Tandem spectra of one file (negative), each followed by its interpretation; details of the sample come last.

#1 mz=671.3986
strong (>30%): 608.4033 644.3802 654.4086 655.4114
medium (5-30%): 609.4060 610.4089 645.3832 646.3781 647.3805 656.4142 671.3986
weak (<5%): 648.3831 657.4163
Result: No confident match or formula.

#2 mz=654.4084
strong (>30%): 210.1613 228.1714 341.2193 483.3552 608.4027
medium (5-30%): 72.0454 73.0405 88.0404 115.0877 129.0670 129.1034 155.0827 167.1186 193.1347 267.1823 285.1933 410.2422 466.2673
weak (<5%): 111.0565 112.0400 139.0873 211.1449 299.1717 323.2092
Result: The ion is C32H56N5O9-. Likely class: Peptidomimetics.
Peak assignments: m/z 72.0454 C3H6NO- | m/z 73.0405 C2H5N2O- | m/z 88.0404 C3H6NO2- | m/z 112.0400 C5H6NO2- | m/z 115.0877 C5H11N2O- | m/z 129.0670 C5H9N2O2- | m/z 129.1034 C6H13N2O- | m/z 139.0873 C7H11N2O- | m/z 155.0827 C7H11N2O2- | m/z 167.1186 C9H15N2O- | m/z 193.1347 C11H17N2O- | m/z 210.1613 C11H20N3O- | m/z 228.1714 C11H22N3O2- | m/z 285.1933 C13H25N4O3- | m/z 323.2092 C16H27N4O3- | m/z 466.2673 C22H36N5O6- | m/z 608.4027 C31H54N5O7- loss of CH2O2

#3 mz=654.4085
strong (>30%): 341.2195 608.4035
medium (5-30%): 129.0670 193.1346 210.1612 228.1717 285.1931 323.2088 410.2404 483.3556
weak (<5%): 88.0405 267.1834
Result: The ion is C32H56N5O9-.
Peak assignments: m/z 129.0670 C5H9N2O2- | m/z 193.1346 C11H17N2O- | m/z 210.1612 C11H20N3O- | m/z 228.1717 C11H22N3O2- | m/z 285.1931 C13H25N4O3- | m/z 323.2088 C16H27N4O3- | m/z 341.2195 C16H29N4O4- | m/z 608.4035 C31H54N5O7- loss of CH2O2

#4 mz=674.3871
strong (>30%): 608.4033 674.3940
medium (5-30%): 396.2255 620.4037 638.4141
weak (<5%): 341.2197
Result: Unassigned.

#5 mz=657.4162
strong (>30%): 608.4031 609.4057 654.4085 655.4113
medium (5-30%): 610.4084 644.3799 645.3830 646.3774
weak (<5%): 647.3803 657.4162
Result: Not annotated.
